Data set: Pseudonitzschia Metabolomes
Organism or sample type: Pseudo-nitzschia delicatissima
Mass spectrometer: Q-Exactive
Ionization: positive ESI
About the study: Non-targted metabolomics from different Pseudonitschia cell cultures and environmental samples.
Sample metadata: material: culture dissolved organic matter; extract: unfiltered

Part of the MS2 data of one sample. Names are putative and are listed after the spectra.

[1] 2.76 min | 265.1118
{265.1122, 100} <C12H17N4OS+ (precursor)>
{248.0918, 2}
{247.1460, 3}
{247.1081, 6}
{237.1172, 18} <C11H17N4S+>
{229.0998, 2}
{220.0908, 19} <C11H14N3S+>
{191.1295, 4} <C10H15N4+>
{179.0640, 4} <C9H11N2S+>
{174.1030, 4} <C10H12N3+>
{173.0957, 1}
{154.0437, 1}
{137.0825, 1}
{126.0373, 2} <C6H8NS+>
{123.0792, 43} <C6H9N3+•>
{122.0714, 40} <C6H8N3+>
{116.0529, 2} <C5H10NS+>
{115.0454, 4}
{81.0449, 5} <C4H5N2+>
[2] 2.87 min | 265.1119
{265.1119, 100} <C12H17N4OS+ (precursor)>
{247.1457, 3}
{247.1080, 2}
{237.1172, 19} <C11H17N4S+>
{220.0908, 19} <C11H14N3S+>
{203.1309, 1}
{191.1295, 4} <C10H15N4+>
{187.1107, 1}
{186.1029, 1}
{179.0641, 3} <C9H11N2S+>
{174.1027, 4} <C10H12N3+>
{173.0952, 1}
{154.0436, 1}
{137.0822, 2} <C6H9N4+>
{126.0371, 1}
{123.0792, 40} <C6H9N3+•>
{122.0714, 36} <C6H8N3+>
{120.0809, 2} <C8H10N+>
{116.0529, 2} <C5H10NS+>
{115.0451, 3}
{82.0529, 1}
{81.0450, 5} <C4H5N2+>
[3] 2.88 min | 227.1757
{227.1758, 47} <C12H23N2O2+ (precursor)>
{209.1652, 34} <C12H21N2O+>
{165.0886, 3}
{151.0729, 4}
{100.1122, 100} <C6H14N+>
{83.0857, 4} <C6H11+>
[4] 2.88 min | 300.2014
{283.1750, 56} <C12H27O7+>
{239.1492, 4} <C10H23O6+>
{195.1230, 4} <C8H19O5+>
{177.1124, 22}
{133.0860, 66} <C6H13O3+>
{107.0704, 3}
{89.0598, 100} <C4H9O2+>
[5] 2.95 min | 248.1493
{248.1474, 30} <C11H22NO5+ (precursor)>
{230.1385, 6} <C11H20NO4+>
{216.1234, 37} <C10H18NO4+>
{198.1127, 7} <C10H16NO3+>
{187.0967, 16} <C9H15O4+>
{173.0810, 4}
{161.0810, 5} <C7H13O4+>
{155.0705, 8} <C8H11O3+>
{143.0704, 5} <C7H11O3+>
{129.0547, 12} <C6H9O3+>
{115.0755, 12} <C6H11O2+>
{111.0442, 20} <C6H7O2+>
{106.0864, 84} <C4H12NO2+>
{97.0650, 2}
{88.0758, 100} <C4H10NO+>
{83.0493, 4} <C5H7O+>
[6] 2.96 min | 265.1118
{265.1119, 100} <C12H17N4OS+ (precursor)>
{247.1445, 3}
{247.1035, 1}
{237.1171, 20} <C11H17N4S+>
{220.0907, 20} <C11H14N3S+>
{219.1490, 1}
{203.1293, 1}
{191.1293, 4} <C10H15N4+>
{187.1113, 1}
{186.1026, 1}
{179.0641, 3} <C9H11N2S+>
{174.1029, 4} <C10H12N3+>
{154.0436, 1}
{137.0824, 2}
{126.0373, 2} <C6H8NS+>
{123.0792, 41} <C6H9N3+•>
{122.0714, 37} <C6H8N3+>
{120.0809, 4} <C8H10N+>
{116.0530, 3} <C5H10NS+>
{115.0452, 4}
{82.0526, 1}
{81.0449, 4} <C4H5N2+>
[7] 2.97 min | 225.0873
{225.0875, 100} <C10H13N2O4+ (precursor)>
{207.0768, 42} <C10H11N2O3+>
{189.0664, 2} <C10H9N2O2+>
{181.0976, 1}
{180.0894, 5} <C9H12N2O2+•>
{179.0819, 17} <C9H11N2O2+>
{166.0950, 1}
{165.0915, 1}
{165.0664, 1}
{161.0712, 17} <C9H9N2O+>
{151.0753, 1}
{147.0553, 2} <C8H7N2O+>
{145.0760, 1}
{137.0709, 1}
{134.0842, 1}
{133.0760, 4} <C8H9N2+>
{121.0761, 1}
{105.0701, 1}
[8] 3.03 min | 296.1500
{296.1494, 100} <C15H22NO5+ (precursor)>
{254.1385, 4} <C13H20NO4+>
{250.1438, 29} <C14H20NO3+>
{238.1075, 12} <C12H16NO4+>
{232.1342, 3} <C14H18NO2+>
{223.1339, 4} <C13H19O3+>
{222.1129, 4} <C12H16NO3+>
{208.1335, 11} <C12H18NO2+>
{192.1019, 10} <C11H14NO2+>
{191.1068, 12} <C12H15O2+>
{190.1219, 4} <C12H16NO+>
{178.0859, 5} <C10H12NO2+>
{167.0903, 3}
{165.0912, 17} <C10H13O2+>
{160.0759, 3} <C10H10NO+>
{149.0963, 17} <C10H13O+>
{133.0649, 3} <C9H9O+>
{132.0808, 4} <C9H10N+>
{121.0842, 3}
{120.0809, 4} <C8H10N+>
{105.0698, 5} <C8H9+>
{99.0442, 3} <C5H7O2+>
[9] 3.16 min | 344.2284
{327.2014, 37} <C14H31O8+>
{283.1755, 4} <C12H27O7+>
{239.1484, 3}
{221.1392, 3}
{177.1124, 20} <C8H17O4+>
{133.0861, 77} <C6H13O3+>
{107.0703, 3}
{89.0598, 100} <C4H9O2+>
{87.0443, 3}
[10] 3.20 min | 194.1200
{194.1181, 100} <C11H16NO2+ (precursor)>
{179.0803, 2}
{176.0711, 2}
{167.0565, 11}
{149.0600, 2}
{149.0458, 1}
{148.0757, 2}
{136.0759, 2}
{135.0442, 59} <C8H7O2+>
{120.0810, 3} <C8H10N+>
{107.0494, 4} <C7H7O+>
[11] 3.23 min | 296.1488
{296.1489, 100} <C15H22NO5+ (precursor)>
{254.1387, 4} <C13H20NO4+>
{250.1438, 29} <C14H20NO3+>
{238.1077, 7} <C12H16NO4+>
{232.1334, 3} <C14H18NO2+>
{223.1336, 3} <C13H19O3+>
{222.1127, 2} <C12H16NO3+>
{208.1334, 9} <C12H18NO2+>
{192.1020, 11} <C11H14NO2+>
{191.1068, 6} <C12H15O2+>
{190.1225, 4} <C12H16NO+>
{178.0864, 2} <C10H12NO2+>
{176.1069, 2} <C11H14NO+>
{172.1122, 3} <C12H14N+>
{165.0912, 12} <C10H13O2+>
{160.0759, 5} <C10H10NO+>
{149.0963, 12} <C10H13O+>
{133.0646, 2} <C9H9O+>
{132.0809, 6} <C9H10N+>
{111.0805, 2} <C7H11O+>
{107.0856, 2} <C8H11+>
{105.0700, 3} <C8H9+>
[12] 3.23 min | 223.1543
{223.1510, 14}
{205.1233, 9}
{199.9967, 7}
{177.0908, 30}
{176.9808, 7}
{167.0703, 9}
{165.1121, 8} <C7H17O4+>
{163.1119, 19}
{163.0750, 13}
{159.0806, 7}
{149.0962, 9}
{149.0603, 7}
{147.1020, 7} <C7H15O3+>
{146.0602, 7}
{136.0760, 11}
{135.0804, 12} <C9H11O+>
{121.1014, 7} <C9H13+>
{117.0911, 27} <C6H13O2+>
{117.0696, 12} <C9H9+>
{107.0703, 37} <C4H11O3+>
{103.0755, 36} <C5H11O2+>
{89.0598, 100} <C4H9O2+>
[13] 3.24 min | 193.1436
{176.0708, 6}
{175.1104, 6}
{175.0951, 26}
{175.0757, 12}
{165.0915, 6}
{161.0598, 5}
{151.0754, 16}
{148.0748, 12}
{147.1171, 12}
{147.0807, 23}
{147.0453, 5}
{137.0596, 11}
{133.1010, 6}
{133.0649, 29}
{123.0808, 11} <C8H11O+>
{119.0858, 14}
{117.0912, 100} <C6H13O2+>
{107.9601, 4}
{105.0701, 35} <C8H9+>
{99.0806, 11} <C6H11O+>
{91.0545, 11} <C7H7+>
{81.0701, 10} <C6H9+>
[14] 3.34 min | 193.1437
{193.1453, 2} <C9H21O4+ (precursor)>
{175.1337, 3}
{175.0762, 3}
{147.0809, 7}
{133.1015, 3}
{133.0651, 6}
{119.0860, 3}
{117.0912, 100} <C6H13O2+>
{117.0548, 46}
{115.0758, 4} <C6H11O2+>
{105.0703, 4} <C8H9+>
{103.0757, 4}
{99.0807, 7} <C6H11O+>
{91.0545, 4}
{75.0446, 3}
[15] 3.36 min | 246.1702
{246.1698, 30} <C12H24NO4+ (precursor)>
{187.0968, 11} <C9H15O4+>
{99.0442, 100} <C5H7O2+>
{85.0286, 5} <C4H5O2+>
[16] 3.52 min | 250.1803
{250.1805, 100} <C15H24NO2+ (precursor)>
{232.0976, 3}
{218.1181, 3}
{204.1381, 1}
{194.0500, 2}
{158.1179, 23} <C8H16NO2+>
{91.0544, 50} <C7H7+>
[17] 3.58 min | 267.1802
{250.1081, 3}
{249.1216, 5}
{231.1492, 3}
{231.1017, 2}
{222.1137, 3}
{221.1316, 5}
{209.1385, 9} <C9H21O5+>
{204.1016, 2}
{203.1074, 3}
{189.0549, 2}
{175.0757, 2}
{151.0968, 33} <C6H15O4+>
{147.1016, 7} <C7H15O3+>
{147.0809, 3}
{133.0860, 25} <C6H13O3+>
{117.0911, 5} <C6H13O2+>
{107.0705, 7} <C4H11O3+>
{105.0699, 3}
{103.0755, 16} <C5H11O2+>
{89.0598, 100} <C4H9O2+>
{87.0442, 3}
[18] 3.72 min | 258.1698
{258.1703, 44} <C13H24NO4+ (precursor)>
{199.0966, 14} <C10H15O4+>
{144.1021, 3}
{97.0647, 3}
{85.0286, 100} <C4H5O2+>
[19] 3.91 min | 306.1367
{306.1360, 20} <C13H24NO5S+ (precursor)>
{289.1104, 14} <C13H21O5S+>
{288.1267, 9} <C13H22NO4S+>
{274.1080, 6}
{270.1171, 6} <C13H20NO3S+>
{185.1173, 11} <C10H17O3+>
{167.1069, 22} <C10H15O2+>
{149.0964, 28} <C10H13O+>
{139.1121, 8} <C9H15O+>
{125.0599, 8} <C7H9O2+>
{122.0272, 24} <C3H8NO2S+>
{121.1013, 100} <C9H13+>
{120.0116, 7} <C3H6NO2S+>
{113.0597, 17} <C6H9O2+>
{111.0442, 6} <C6H7O2+>
{107.0492, 8} <C7H7O+>
{95.0857, 8} <C7H11+>
{95.0493, 38} <C6H7O+>
{93.0700, 47} <C7H9+>
{88.0395, 24} <C3H6NO2+>
{81.0702, 30} <C6H9+>
{79.0546, 29} <C6H7+>
[20] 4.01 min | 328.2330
{311.2081, 17} <C14H31O7+>
{310.1993, 3}
{310.1287, 10}
{296.1133, 4}
{293.1018, 2}
{278.1014, 3}
{264.1255, 3}
{253.1654, 2}
{250.1068, 4}
{195.1227, 12} <C8H19O5+>
{177.1124, 18} <C8H17O4+>
{168.0653, 2}
{157.0763, 2}
{147.1018, 12} <C7H15O3+>
{133.0860, 32} <C6H13O3+>
{131.0707, 3}
{123.0809, 2}
{107.0704, 3}
{103.0755, 15} <C5H11O2+>
{89.0598, 100} <C4H9O2+>
{88.0758, 3}
{86.0967, 2}
[21] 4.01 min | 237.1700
{237.1707, 10} <C11H25O5+ (precursor)>
{219.1387, 4}
{219.1024, 6}
{192.1020, 4}
{191.1066, 11}
{177.0904, 9}
{177.0547, 5}
{173.0962, 7}
{164.1075, 3}
{163.0757, 6}
{161.1177, 7} <C8H17O3+>
{159.0809, 5}
{149.0963, 5} <C10H13O+>
{145.1013, 4}
{135.0804, 9} <C9H11O+>
{131.0858, 5}
{121.1011, 3}
{117.0913, 6} <C6H13O2+>
{117.0701, 4}
{107.0857, 5} <C8H11+>
{103.0755, 100} <C5H11O2+>
{101.0600, 6} <C5H9O2+>
[22] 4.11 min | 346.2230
{346.2231, 100} <C17H32NO6+ (precursor)>
{328.2128, 14} <C17H30NO5+>
{323.0503, 3}
{311.1113, 7}
{279.0891, 2}
{269.1025, 2}
{207.1375, 2}
{201.1285, 2} <C14H17O+>
{189.0901, 3}
{187.1454, 4}
{179.1065, 3} <C11H15O2+>
{161.0965, 3} <C11H13O+>
{137.0597, 3} <C8H9O2+>
{135.0810, 8} <C9H11O+>
{123.0803, 3} <C8H11O+>
{120.0658, 16} <C4H10NO3+>
{119.0858, 3} <C9H11+>
{105.0703, 3} <C8H9+>
{102.0551, 39} <C4H8NO2+>
{93.0702, 3} <C7H9+>
{86.0606, 3} <C4H8NO+>
{81.0701, 3} <C6H9+>
[23] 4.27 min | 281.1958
{263.1299, 7}
{245.1177, 4}
{217.1232, 6}
{217.0870, 4}
{203.1067, 4}
{189.1275, 4}
{189.0912, 6}
{175.1121, 4}
{175.0752, 4}
{161.0961, 6}
{161.0598, 4}
{147.1017, 31} <C7H15O3+>
{147.0811, 4}
{131.0860, 4}
{119.0860, 4} <C9H11+>
{117.0911, 14} <C6H13O2+>
{117.0545, 4}
{107.0706, 10} <C4H11O3+>
{103.0755, 46} <C5H11O2+>
{101.0599, 9} <C5H9O2+>
{89.0599, 100} <C4H9O2+>
{87.0442, 5} <C4H7O2+>
[24] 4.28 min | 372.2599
{372.2574, 4} <C16H38NO8+ (precursor)>
{355.2343, 14} <C16H35O8+>
{355.1413, 4}
{337.1287, 22}
{337.0924, 4}
{319.1524, 4}
{319.1177, 5}
{309.1330, 4}
{291.1213, 9}
{273.1488, 3}
{239.1487, 13} <C10H23O6+>
{229.1228, 3}
{191.1266, 3}
{189.0906, 3}
{177.1123, 9} <C8H17O4+>
{163.0755, 3}
{147.1020, 12} <C7H15O3+>
{133.0861, 87} <C6H13O3+>
{117.0548, 3}
{103.0755, 12} <C5H11O2+>
{89.0599, 100} <C4H9O2+>
{87.0442, 5} <C4H7O2+>
[25] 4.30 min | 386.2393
{386.2344, 3} <C16H36NO9+ (precursor)>
{369.2127, 6} <C16H33O9+>
{177.1126, 3}
{133.0860, 12} <C6H13O3+>
{131.0705, 5} <C6H11O3+>
{103.0390, 3}
{89.0599, 14} <C4H9O2+>
{87.0443, 100} <C4H7O2+>

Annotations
1 (265.1118): Ion formula C12H17N4OS+; adduct and structure open. Estimated probability 0.93.
2 (265.1119): Ion formula C12H17N4OS+; adduct and structure open.
3 (227.1757): Ion formula C12H23N2O2+; adduct and structure open. Estimated probability 1.00.
4 (300.2014): C12H26O7, seen as [M+NH4]+; assigned to Hexaethylene glycol, OCCOCCOCCOCCOCCOCCO.
Possible structures for C12H26O7 [M+NH4]+ (probability): Hexaethylene glycol, OCCOCCOCCOCCOCCOCCO (95%) | none of these (5%)
5 (248.1493): C11H22NO5+; most likely C11H21NO5 as [M+H]+. No structure assigned. Estimated probability 1.00.
Possible structures for C11H21NO5 [M+H]+ (probability): 7-[bis(2-hydroxyethyl)amino]-7-oxoheptanoic acid, O=C(O)CCCCCC(=O)N(CCO)CCO (8%) | O=C(O)CCCCCC(=O)OCCNCCO (in silico) (6%) | none of these (86%)
6 (265.1118): Ion formula C12H17N4OS+; adduct and structure open.
7 (225.0873): C10H13N2O4+; most likely C10H12N2O4 as [M+H]+. No structure assigned.
Possible structures for C10H12N2O4 [M+H]+ (probability): 3-[5-(2-carboxyethyl)pyrazin-2-yl]propanoic acid, O=C(O)CCc1cnc(CCC(=O)O)cn1 (23%) | none of these (77%)
8 (296.1500): C15H22NO5+; most likely C15H21NO5 as [M+H]+. No structure assigned. Estimated probability 0.88.
9 (344.2284): C14H30O8, seen as [M+NH4]+; assigned to heptaethylene glycol, OCCOCCOCCOCCOCCOCCOCCO.
Possible structures for C14H30O8 [M+NH4]+ (probability): heptaethylene glycol, OCCOCCOCCOCCOCCOCCOCCO (96%) | none of these (4%)
10 (194.1200): Ion formula C11H16NO2+; adduct and structure open. Estimated probability 0.92.
11 (296.1488): C15H22NO5+; most likely C15H21NO5 as [M+H]+. No structure assigned. Estimated probability 0.89.
12 (223.1543): C10H23O5+; most likely C10H22O5 as [M+H]+. No structure assigned. Class: Organooxygen compounds. Estimated probability 0.93.
Possible structures for C10H22O5 [M+H]+ (probability): CC(O)COC(C)COCCOCCO (in silico) (16%) | 2-[2-[2-(2-hydroxyethoxy)ethoxy]propoxy]propan-1-ol, CC(CO)OCC(C)OCCOCCO (8%) | CC(CO)OC(C)COCCOCCO (in silico) (3%) | none of these (73%)
13 (193.1436): C9H21O4+; most likely C9H20O4 as [M+H]+. No structure assigned.
14 (193.1437): C9H21O4+; most likely C9H20O4 as [M+H]+. No structure assigned. Estimated probability 0.93.
15 (246.1702): Ion formula C12H24NO4+; adduct and structure open. Class: Fatty Acyls. Estimated probability 1.00.
16 (250.1803): C15H24NO2+; most likely C15H24NO2 as [M]+. No structure assigned. Estimated probability 0.90.
Possible structures (probability): C[N+](C)(CCCCCC(=O)O)Cc1ccccc1 as [M]+ (in silico) (21%) | 8-(benzylamino)octanoic acid, O=C(O)CCCCCCCNCc1ccccc1 as [M+H]+ (3%) | none of these (76%)
17 (267.1802): C12H27O6+; most likely C12H26O6 as [M+H]+. No structure assigned.
Possible structures for C12H26O6 [M+H]+ (probability): CC(CO)OCC(C)OCCOCCOCCO (in silico) (8%) | CC(CO)OC(C)COCCOCCOCCO (in silico) (4%) | CC(O)COC(C)COCCOCCOCCO (in silico) (3%) | none of these (85%)
18 (258.1698): CAR 6:1, C13H23NO4, [M+H]+; acylcarnitine by its class-specific fragments. Double-bond position and branching are not determined.
19 (306.1367): C13H24NO5S+; most likely C13H23NO5S as [M+H]+. No structure assigned. Estimated probability 0.74.
20 (328.2330): C14H34NO7+; most likely C14H30O7 as [M+NH4]+. No structure assigned. Estimated probability 0.97.
Possible structures for C14H30O7 [M+NH4]+ (probability): OCCCOCCOCCOCCOCCOCCCO (10%) | OCCCOCCCOCCOCCOCCOCCO (in silico) (5%) | CC(O)COC(C)COCCOCCOCCOCCO (in silico) (4%) | none of these (81%)
21 (237.1700): C11H25O5+; most likely C11H24O5 as [M+H]+. No structure assigned. Class: Organooxygen compounds.
22 (346.2230): C17H32NO6+; most likely C17H31NO6 as [M+H]+. No structure assigned.
Possible structures for C17H31NO6 [M+H]+ (probability): CC(O)C(NC(=O)CCCCCCCCCCCC(=O)O)C(=O)O (10%) | none of these (90%)
23 (281.1958): C13H29O6+; most likely C13H28O6 as [M+H]+. No structure assigned.
24 (372.2599): C16H38NO8+; most likely C16H34O8 as [M+NH4]+. No structure assigned.
25 (386.2393): C16H36NO9+; most likely C16H32O9 as [M+NH4]+. No structure assigned. Estimated probability 1.00.
Possible structures for C16H32O9 [M+NH4]+ (probability): CC(=O)OCCOCCOCCOCCOCCOCCOCCO (in silico) (7%) | COC(=O)CCOCCOCCOCCOCCOCCOCCO (3%) | none of these (90%)
